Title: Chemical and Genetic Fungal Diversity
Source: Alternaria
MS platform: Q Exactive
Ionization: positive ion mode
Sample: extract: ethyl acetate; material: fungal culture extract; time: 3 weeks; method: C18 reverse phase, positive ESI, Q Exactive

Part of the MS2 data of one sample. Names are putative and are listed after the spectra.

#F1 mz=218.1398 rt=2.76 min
strong (>30%): 150.0775 [C6H8N5+] 218.1400 [C11H16N5+ (precursor)]
medium (5-30%): 69.0700 [C5H9+] 128.9507 145.0758 [C9H9N2+] 147.0553 160.0759 162.0774 [C7H8N5+] 172.0757 176.9719 191.0702 194.9825
weak (<5%): 97.1013 121.1010 125.0232 146.9613 158.0602 159.0919 [C10H11N2+] 159.1169 173.0954 194.9438 201.0542
#F2 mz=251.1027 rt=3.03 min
strong (>30%): 114.0550 [C5H8NO2+]
medium (5-30%): 72.0445 [C3H6NO+] 191.0698 [C11H11O3+] 204.1018 207.0652 [C11H11O4+] 232.0607
weak (<5%): 81.0699 95.0855 115.0587 123.1168 135.0808 163.0750 165.1026 173.0598 174.0549 177.0906 205.0838 210.0762 218.0527 233.0821 233.1183 233.1517
#F3 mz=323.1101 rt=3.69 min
strong (>30%): 153.0546 [C8H9O3+] 177.0523 [C8H10NaO3+] 181.0496 [C9H9O4+] 323.1101 [C14H20NaO7+ (precursor)]
medium (5-30%): 97.0648 [C6H9O+] 189.0157 [C8H6NaO4+] 199.0602 [C9H11O5+] 221.0421 [C9H10NaO5+] 239.0526 [C9H12NaO6+]
weak (<5%): 81.0700 93.0335 [C6H5O+] 123.0441 [C7H7O2+] 125.0583 [C5H10NaO2+] 149.0236 178.0555 182.0529 207.0264 [C8H8NaO5+] 217.0502 219.0660 [C12H11O4+] 240.9669 261.0759 274.9974
#F4 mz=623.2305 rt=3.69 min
strong (>30%): 323.1099 [C14H20NaO7+]
medium (5-30%): 177.0522 [C8H10NaO3+] 181.0495 [C9H9O4+] 199.0601 [C9H11O5+] 221.0420 [C9H10NaO5+] 239.0525 [C9H12NaO6+] 324.1133
weak (<5%): 153.0546 189.0161
#F5 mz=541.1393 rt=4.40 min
strong (>30%): 387.0032 443.0661 541.1402 [C20H20F3N8O7+ (precursor)]
medium (5-30%): 81.0699 [C6H9+] 203.0340 334.0132 344.0338 362.0448 388.0068 428.0809 444.0690 454.0517 499.2594
weak (<5%): 95.0855 [C7H11+] 99.0803 177.0882 207.0990 363.0499 385.0595 [C14H11F2N4O7+] 385.9947 388.9829 427.0697
#F6 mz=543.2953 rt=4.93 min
strong (>30%): 265.1589 [C19H21O+] 543.2963 [C31H43O8+ (precursor)]
medium (5-30%): 75.0442 [C3H7O2+] 81.0699 [C6H9+] 95.0856 [C7H11+] 97.0649 [C6H9O+] 99.0805 [C6H11O+] 107.0855 [C8H11+] 109.1013 [C8H13+] 121.1011 173.0961 [C12H13O+] 199.1330 [C11H19O3+] 223.1483 [C17H19+] 225.1274 [C16H17O+] 266.1660 [C19H22O+•] 267.1743 [C19H23O+] 319.2059 [C23H27O+] 391.2633 [C27H35O2+] 403.2636 [C28H35O2+] 421.2740 [C28H37O3+] 429.1885
weak (<5%): 239.1435 [C17H19O+]
#F7 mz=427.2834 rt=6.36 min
strong (>30%): 349.2524 [C25H33O+] 367.2630 [C25H35O2+] 427.2869 [C27H39O4+ (precursor)]
medium (5-30%): 69.0700 81.0699 [C6H9+] 93.0699 [C7H9+] 95.0856 [C7H11+] 107.0856 [C8H11+] 109.1012 [C8H13+] 119.0856 [C9H11+] 121.1013 135.1168 [C10H15+] 149.1326 [C11H17+] 161.1324 [C12H17+] 185.1327 [C14H17+] 213.1275 [C15H17O+] 245.1535 [C16H21O2+] 269.1900 321.2571 350.2560 368.2664 409.2689
#F8 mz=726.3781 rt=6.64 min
strong (>30%): 351.1750 694.3518 [C39H45FN7O4+] 726.3784 [C40H49FN7O5+ (precursor)]
medium (5-30%): 249.1067 293.1330 319.1487 337.1587 [C25H21O+] 352.1775 392.0682 392.1825 [C20H22N7O2+] 618.2994 650.3256 [C37H41FN7O3+] 662.3320 [C39H44N5O5+] 695.3544
weak (<5%): 217.0807 275.1232 379.2057 448.1287 [C27H18N3O4+] 449.2644 499.2424 542.2474 586.2729
#F9 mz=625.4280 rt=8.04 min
strong (>30%): 165.0884 [C6H9N6+] 195.0990 [C7H11N6O+]
medium (5-30%): 151.0727 529.3506 [C28H45N6O4+] 561.3754 [C29H49N6O5+]
weak (<5%): 67.0543 69.0700 81.0699 [C6H9+] 95.0856 109.1013 135.0808 166.0933 196.1024 241.1409 271.1506 289.1609 562.3779 593.4027 [C30H53N6O6+]
#F10 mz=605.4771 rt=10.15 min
strong (>30%): 69.0701 [C5H9+] 81.0700 [C6H9+] 93.0700 [C7H9+] 95.0855 [C7H11+] 107.0857 [C8H11+] 109.1013 [C8H13+] 121.1012 123.0441 [C7H7O2+] 135.1169 [C10H15+] 191.1796 [C14H23+] 306.2793 313.2158 [C21H29O2+] 331.2276 [C21H31O3+] 349.2372 [C21H33O4+] 587.4664 [C37H63O5+]
medium (5-30%): 62.0603 67.0545 [C5H7+] 83.0857 [C6H11+] 133.1015 [C10H13+] 221.1170 [C13H17O3+] 295.2051 [C21H27O+] 569.4572 [C37H61O4+]
#F11 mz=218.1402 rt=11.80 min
strong (>30%): 110.0714 [C5H8N3+] 122.0713 [C6H8N3+] 135.0661 [C6H7N4+] 136.0871 [C7H10N3+] 175.0981 [C9H11N4+] 176.0927 [C8H10N5+] 177.0777 177.1140 178.1086 [C8H12N5+] 218.1396 [C11H16N5+ (precursor)]
medium (5-30%): 81.0449 [C4H5N2+] 95.0603 [C5H7N2+] 109.0757 [C6H9N2+] 134.0715 [C7H8N3+] 137.0822 [C6H9N4+] 149.0824 [C7H9N4+] 161.0820 [C8H9N4+] 163.0981 [C8H11N4+] 177.0546 180.0762 201.1134 [C11H13N4+] 202.1098

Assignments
F1 (218.1398): Likely formula C11H15N5 ([M+H]+, ion C11H16N5+).
Possible structures for C11H15N5 [M+H]+ (probability): 9-methyl-N-(3-methylbut-2-enyl)purin-6-amine, CC(C)=CCNc1ncnc2c1ncn2C (0.18) | N-methyl-N-(3-methylbut-2-enyl)-7H-purin-6-amine, CC(C)=CCN(C)c1ncnc2nc[nH]c12 (0.10) | CC(C)=CCNc1ncnc2c1cnn2C (0.07) | 7-methyl-N-(3-methylbut-2-enyl)purin-6-amine, CC(C)=CCNc1ncnc2ncn(C)c12 (0.06) | none of these (0.59)
F2 (251.1027): Likely formula C12H14N2O4 ([M+H]+, ion C12H15N2O4+). (p = 0.97).
Possible structures for C12H14N2O4 [M+H]+ (probability): 3-acetamido-N-(1,3-benzodioxol-5-yl)propanamide, CC(=O)NCCC(=O)Nc1ccc2c(c1)OCO2 (0.13) | none of these (0.87)
F3 (323.1101): Likely formula C14H20O7 ([M+Na]+, ion C14H20NaO7+).
F4 (623.2305): The ion is C28H40NaO14+.
F5 (541.1393): Formula only (level 4): C20H19F3N8O7, [M+H]+.
F6 (543.2953): Precursor ion composition C31H43O8+; no structure assigned.
F7 (427.2834): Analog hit: terpestacin | CC1=CCC2(C)C(=O)C(O)=C(C(C)CO)C2CC=C(C)C(O)CCC(C)=CCC1 | [M+H-H2O]+ | delta +42.0106 | +C2H2O. (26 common, 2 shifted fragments) That gives C27H39O4+. The scaffold is a hypothesis.
F8 (726.3781): Formula C40H48FN7O5 ([M+H]+), rings plus double bonds: 20. No structure assigned.
F9 (625.4280): Ion formula probably C31H57N6O7+. Another ion of the same compound would help confirm this. (p = 0.86)
F10 (605.4771): Likely formula C37H64O6 ([M+H]+, ion C37H65O6+). Class: Prenol lipids.
F11 (218.1402): Ion formula probably C11H16N5+.
